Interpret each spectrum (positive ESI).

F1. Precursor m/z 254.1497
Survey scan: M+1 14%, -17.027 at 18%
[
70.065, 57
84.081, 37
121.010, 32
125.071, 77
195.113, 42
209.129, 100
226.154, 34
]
Ion formula C12H20N3O3+; adduct and structure open. Class: Carboxylic acids and derivatives. It comes off at 1196 s. CE 50.
Fragment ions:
- 226.154: C11H20N3O2+
- 209.129: C11H17N2O2+
- 195.113: C10H15N2O2+
- 125.071: C6H9N2O+
- 84.081: C5H10N+
- 70.065: C4H8N+

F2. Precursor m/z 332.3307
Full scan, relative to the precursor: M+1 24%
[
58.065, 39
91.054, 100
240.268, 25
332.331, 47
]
[M]+ of C23H42N: Benzyl-dimethyl-tetradecylammonium, CCCCCCCCCCCCCC[N+](C)(C)Cc1ccccc1, or an isomer much like it. It comes off at 1196 s. CE 50.
Fragment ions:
- 332.331: precursor
- 240.268: C16H34N+
- 91.054: C7H7+
- 58.065: C3H8N+
Chance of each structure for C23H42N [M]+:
- 0.97 Benzyl-dimethyl-tetradecylammonium, CCCCCCCCCCCCCC[N+](C)(C)Cc1ccccc1
- 0.03 other

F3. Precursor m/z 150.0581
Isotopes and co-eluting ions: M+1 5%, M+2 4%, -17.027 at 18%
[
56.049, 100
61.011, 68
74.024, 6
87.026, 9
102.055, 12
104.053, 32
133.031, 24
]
Level 2: Methionine | C5H11NO2S | [M+H]+ | CSCCC(N)C(=O)O. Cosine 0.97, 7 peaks. It comes off at 1196 s. CE 50.
Fragment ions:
- 133.031: C5H9O2S+
- 104.053: C4H10NS+
- 102.055: C4H8NO2+
- 87.026: C4H7S+
- 74.024: C2H4NO2+
- 61.011: C2H5S+
- 56.049: C3H6N+

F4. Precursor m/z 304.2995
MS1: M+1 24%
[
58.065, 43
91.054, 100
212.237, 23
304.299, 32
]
[M]+ of C21H38N: Benzododecinium, CCCCCCCCCCCC[N+](C)(C)Cc1ccccc1, or an isomer much like it. It comes off at 1196 s. CE 50.
Fragment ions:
- 304.299: precursor
- 212.237: C14H30N+
- 91.054: C7H7+
- 58.065: C3H8N+
Chance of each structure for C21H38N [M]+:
- 0.97 Benzododecinium, CCCCCCCCCCCC[N+](C)(C)Cc1ccccc1
- 0.03 other

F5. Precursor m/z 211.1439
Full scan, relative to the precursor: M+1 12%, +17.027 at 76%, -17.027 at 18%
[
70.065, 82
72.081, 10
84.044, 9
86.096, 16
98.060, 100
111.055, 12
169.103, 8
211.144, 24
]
Ion formula C11H19N2O2+; adduct and structure open. Class: Carboxylic acids and derivatives. It comes off at 1196 s. CE 50.
Fragment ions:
- 211.144: precursor
- 111.055: C5H7N2O+
- 98.060: C5H8NO+
- 86.096: C5H12N+
- 84.044: C4H6NO+
- 72.081: C4H10N+
- 70.065: C4H8N+

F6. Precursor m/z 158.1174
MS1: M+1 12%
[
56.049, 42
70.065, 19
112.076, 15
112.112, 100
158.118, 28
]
Ion C8H16NO2+, likely [M+H]+ of C8H15NO2; structure open. Class: Carboxylic acids and derivatives. It comes off at 1196 s. CE 50.
Fragment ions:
- 158.118: precursor
- 112.112: C7H14N+
- 112.076: C6H10NO+
- 70.065: C4H8N+
- 56.049: C3H6N+

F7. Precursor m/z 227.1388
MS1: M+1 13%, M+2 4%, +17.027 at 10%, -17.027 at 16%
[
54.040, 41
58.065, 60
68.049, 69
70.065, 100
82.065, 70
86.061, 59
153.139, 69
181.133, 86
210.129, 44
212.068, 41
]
Ion C11H19N2O3+, likely [M+H]+ of C11H18N2O3; structure open. It comes off at 1196 s. CE 50.
Fragment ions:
- 181.133: C10H17N2O+
- 153.139: C9H17N2+
- 86.061: C4H8NO+
- 82.065: C5H8N+
- 70.065: C4H8N+
- 68.049: C4H6N+
- 58.065: C3H8N+

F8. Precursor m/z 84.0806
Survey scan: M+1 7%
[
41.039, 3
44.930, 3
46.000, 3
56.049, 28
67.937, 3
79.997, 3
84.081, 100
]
Ion formula C5H10N+; adduct and structure open. May be an in-source fragment. It comes off at 1196 s. CE 50.
Fragment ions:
- 84.081: precursor
- 56.049: C3H6N+
- 41.039: C3H5+

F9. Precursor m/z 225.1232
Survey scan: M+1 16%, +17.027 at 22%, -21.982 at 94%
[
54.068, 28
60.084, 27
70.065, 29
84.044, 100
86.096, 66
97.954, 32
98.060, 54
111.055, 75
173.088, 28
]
Ion formula C11H17N2O3+; adduct and structure open. It comes off at 1197 s. CE 50.
Fragment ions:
- 111.055: C5H7N2O+
- 98.060: C5H8NO+
- 86.096: C5H12N+
- 84.044: C4H6NO+
- 70.065: C4H8N+
Chance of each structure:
- 0.04 CC(C)CC1NC(=O)C2CC(=O)CN2C1=O as [M+H]+ (in silico)
- 0.03 CC(C)CC1NC(=O)C(CCC(=O)O)NC1=O as [M+H-H2O]+
- 0.03 Pyroglutamylleucine, CC(C)CC(NC(=O)C1CCC(=O)N1)C(=O)O as [M+H-H2O]+
- 0.90 other

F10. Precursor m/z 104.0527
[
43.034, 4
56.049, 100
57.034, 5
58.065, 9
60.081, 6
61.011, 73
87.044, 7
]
Ion formula C4H10NS+; adduct and structure open. May be an in-source fragment. It comes off at 1197 s. CE 50.
Fragment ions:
- 61.011: C2H5S+
- 60.081: C3H10N+
- 58.065: C3H8N+
- 56.049: C3H6N+

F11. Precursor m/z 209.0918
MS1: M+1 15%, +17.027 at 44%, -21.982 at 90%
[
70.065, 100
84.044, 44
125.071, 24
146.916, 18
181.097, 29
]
Ion formula C10H13N2O3+; adduct and structure open. Class: Carboxylic acids and derivatives. It comes off at 1197 s. CE 50.
Fragment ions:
- 181.097: C9H13N2O2+
- 125.071: C6H9N2O+
- 84.044: C4H6NO+
- 70.065: C4H8N+
Chance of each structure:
- 0.21 1,7-diazatricyclo[7.3.0.03,7]dodecane-2,6,8-trione, O=C1C2CCC(=O)N2C(=O)C2CCCN12 as [M+H]+
- 0.10 Cyclo(Pro-Glu), O=C(O)CCC1NC(=O)C2CCCN2C1=O as [M+H-H2O]+
- 0.06 PyroGlu-Pro, O=C1CCC(C(=O)N2CCCC2C(=O)O)N1 as [M+H-H2O]+
- 0.63 other

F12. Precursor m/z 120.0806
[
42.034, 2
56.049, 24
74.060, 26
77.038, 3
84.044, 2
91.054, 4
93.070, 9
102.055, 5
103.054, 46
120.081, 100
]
Ion formula C8H10N+; adduct and structure open. May be an in-source fragment. It comes off at 1197 s. CE 50.
Fragment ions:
- 120.081: precursor
- 103.054: C8H7+
- 93.070: C7H9+
- 91.054: C7H7+
- 77.038: C6H5+
- 56.049: C3H6N+
- 42.034: C2H4N+

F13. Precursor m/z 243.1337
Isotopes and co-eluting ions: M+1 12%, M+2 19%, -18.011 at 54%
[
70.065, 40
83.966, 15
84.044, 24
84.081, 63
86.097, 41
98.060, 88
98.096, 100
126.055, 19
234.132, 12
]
Ion formula C11H19N2O4+; adduct and structure open. It comes off at 1197 s. CE 50.
Fragment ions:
- 126.055: C6H8NO2+
- 98.096: C6H12N+
- 98.060: C5H8NO+
- 86.097: C5H12N+
- 84.081: C5H10N+
- 84.044: C4H6NO+
- 70.065: C4H8N+

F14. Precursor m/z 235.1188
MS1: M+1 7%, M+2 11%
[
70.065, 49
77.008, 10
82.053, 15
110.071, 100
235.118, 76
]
Cyclo(his-pro), O=C1C(Cc2cnc[nH]2)N=C(O)C2CCCN12; C11H14N4O2, [M+H]+. No standard was run. Class: Carboxylic acids and derivatives. It comes off at 1197 s. CE 50.
Fragment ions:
- 235.118: precursor
- 110.071: C5H8N3+ histidine immonium
- 70.065: C4H8N+ pyrrolinium (proline/pyrrolidine immonium)
Chance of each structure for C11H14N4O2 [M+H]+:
- 0.96 Cyclo(his-pro), O=C1C(Cc2cnc[nH]2)N=C(O)C2CCCN12
- 0.04 other

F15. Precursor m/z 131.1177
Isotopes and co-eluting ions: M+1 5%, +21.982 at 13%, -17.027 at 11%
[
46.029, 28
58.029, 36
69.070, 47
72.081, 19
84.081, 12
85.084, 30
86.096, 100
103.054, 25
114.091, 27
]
Ion C6H15N2O+, likely [M+H]+ of C6H14N2O; structure open. Class: Carboxylic acids and derivatives. It comes off at 1197 s. CE 50.
Fragment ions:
- 114.091: C6H12NO+
- 86.096: C5H12N+
- 84.081: C5H10N+
- 72.081: C4H10N+
- 69.070: C5H9+
- 58.029: C2H4NO+
- 46.029: CH4NO+
Chance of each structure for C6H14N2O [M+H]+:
- 0.45 N-(5-aminopentyl)formamide, NCCCCCNC=O
- 0.55 other

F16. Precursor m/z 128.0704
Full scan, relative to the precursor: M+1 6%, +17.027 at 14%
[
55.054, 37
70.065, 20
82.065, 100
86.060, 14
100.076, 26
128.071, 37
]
Ion formula C6H10NO2+; adduct and structure open. It comes off at 1197 s. CE 50.
Fragment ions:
- 128.071: precursor
- 100.076: C5H10NO+
- 86.060: C4H8NO+
- 82.065: C5H8N+
- 70.065: C4H8N+
- 55.054: C4H7+

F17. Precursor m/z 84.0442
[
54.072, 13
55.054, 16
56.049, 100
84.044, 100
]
Ion formula C4H6NO+; adduct and structure open. May be an in-source fragment. It comes off at 1198 s. CE 50.
Fragment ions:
- 84.044: precursor
- 56.049: C3H6N+

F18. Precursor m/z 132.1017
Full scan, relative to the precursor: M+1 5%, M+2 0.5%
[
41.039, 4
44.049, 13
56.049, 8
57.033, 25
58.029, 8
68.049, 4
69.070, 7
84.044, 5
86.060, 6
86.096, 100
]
Formula C6H13NO2, ion [M+H]+. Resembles Leucine (CC(C)CC(N)C(=O)O) but not peak for peak; possibly an isomer. (Carboxylic acids and derivatives). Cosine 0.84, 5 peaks. It comes off at 1198 s. CE 50.
Fragment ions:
- 86.096: C5H12N+
- 69.070: C5H9+
- 44.049: C2H6N+
- 41.039: C3H5+

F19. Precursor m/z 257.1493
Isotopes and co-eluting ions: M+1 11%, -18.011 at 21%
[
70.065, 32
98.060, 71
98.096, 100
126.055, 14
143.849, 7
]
Ion C12H21N2O4+, likely [M+H]+ of C12H20N2O4; structure open. It comes off at 1198 s. CE 50.
Fragment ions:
- 126.055: C6H8NO2+
- 98.096: C6H12N+
- 98.060: C5H8NO+
- 70.065: C4H8N+

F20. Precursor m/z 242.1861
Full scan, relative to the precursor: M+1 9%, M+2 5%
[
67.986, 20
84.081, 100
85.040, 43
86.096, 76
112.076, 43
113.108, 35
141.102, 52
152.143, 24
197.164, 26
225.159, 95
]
Ion formula C12H24N3O2+; adduct and structure open. It comes off at 1198 s. CE 50.
Fragment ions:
- 225.159: C12H21N2O2+
- 197.164: C11H21N2O+
- 152.143: C10H18N+
- 141.102: C7H13N2O+
- 113.108: C6H13N2+
- 112.076: C6H10NO+
- 86.096: C5H12N+
- 85.040: C3H5N2O+
- 84.081: C5H10N+

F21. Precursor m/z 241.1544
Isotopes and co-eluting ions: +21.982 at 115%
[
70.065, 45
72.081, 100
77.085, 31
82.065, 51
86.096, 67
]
Ion formula C12H21N2O3+; adduct and structure open. Class: Carboxylic acids and derivatives. It comes off at 1198 s. CE 50.
Fragment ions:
- 86.096: C5H12N+
- 82.065: C5H8N+
- 72.081: C4H10N+
- 70.065: C4H8N+

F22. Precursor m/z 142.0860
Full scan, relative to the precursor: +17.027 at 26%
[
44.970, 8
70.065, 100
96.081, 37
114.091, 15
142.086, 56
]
Ion formula C7H12NO2+; adduct and structure open. It comes off at 1198 s. CE 50.
Fragment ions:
- 142.086: precursor
- 114.091: C6H12NO+
- 96.081: C6H10N+
- 70.065: C4H8N+
Chance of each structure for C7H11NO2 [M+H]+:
- 0.18 CC1OC(=O)C2CCCN12
- 0.82 other

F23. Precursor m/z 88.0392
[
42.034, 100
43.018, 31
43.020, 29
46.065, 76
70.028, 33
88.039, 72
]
Ion C3H6NO2+, likely [M+H]+ of C3H5NO2; structure open. It comes off at 1198 s. CE 50.
Fragment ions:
- 88.039: precursor
- 70.028: C3H4NO+
- 43.018: C2H3O+
- 42.034: C2H4N+
Chance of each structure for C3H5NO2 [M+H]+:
- 0.08 Dehydroalanine, C=C(N)C(=O)O
- 0.04 aziridine-2-carboxylic acid, O=C(O)C1CN1
- 0.04 Pyruvamide, CC(=O)C(N)=O
- 0.84 other

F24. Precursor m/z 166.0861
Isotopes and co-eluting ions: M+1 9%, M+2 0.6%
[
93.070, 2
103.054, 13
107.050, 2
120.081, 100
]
Putatively Phenylalanine (C9H11NO2, [M+H]+): NC(Cc1ccccc1)C(=O)O No standard was run, so an isomer is possible. Class: Carboxylic acids and derivatives. It comes off at 1199 s. CE 50.
Fragment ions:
- 120.081: C8H10N+
- 107.050: C7H7O+
- 103.054: C8H7+
- 93.070: C7H9+

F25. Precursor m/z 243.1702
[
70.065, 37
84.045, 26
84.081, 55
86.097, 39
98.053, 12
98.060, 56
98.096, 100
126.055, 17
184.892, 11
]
Ion formula C12H23N2O3+; adduct and structure open. It comes off at 1199 s. CE 50.
Fragment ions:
- 126.055: C6H8NO2+
- 98.096: C6H12N+
- 98.060: C5H8NO+
- 86.097: C5H12N+
- 84.081: C5H10N+
- 84.045: C4H6NO+
- 70.065: C4H8N+

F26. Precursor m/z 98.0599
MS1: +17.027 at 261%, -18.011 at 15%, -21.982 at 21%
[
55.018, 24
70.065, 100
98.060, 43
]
Ion formula C5H8NO+; adduct and structure open. It comes off at 1199 s. CE 50.
Fragment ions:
- 98.060: precursor
- 70.065: C4H8N+
- 55.018: C3H3O+

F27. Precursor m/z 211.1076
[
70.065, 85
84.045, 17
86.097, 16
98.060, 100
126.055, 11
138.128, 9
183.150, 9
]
Ion formula C10H15N2O3+; adduct and structure open. It comes off at 1199 s. CE 50.
Fragment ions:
- 126.055: C6H8NO2+
- 98.060: C5H8NO+
- 86.097: C5H12N+
- 84.045: C4H6NO+
- 70.065: C4H8N+

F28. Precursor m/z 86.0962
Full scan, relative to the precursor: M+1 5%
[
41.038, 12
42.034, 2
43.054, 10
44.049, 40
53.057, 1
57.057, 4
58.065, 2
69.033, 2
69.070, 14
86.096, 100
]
Ion formula C5H12N+; adduct and structure open. May be an in-source fragment. It comes off at 1200 s. CE 50.
Fragment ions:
- 86.096: precursor
- 69.070: C5H9+
- 58.065: C3H8N+
- 44.049: C2H6N+
- 43.054: C3H7+
- 42.034: C2H4N+
- 41.038: C3H5+

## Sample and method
MS platform: Thermo Orbitrap Exploris 240
Sample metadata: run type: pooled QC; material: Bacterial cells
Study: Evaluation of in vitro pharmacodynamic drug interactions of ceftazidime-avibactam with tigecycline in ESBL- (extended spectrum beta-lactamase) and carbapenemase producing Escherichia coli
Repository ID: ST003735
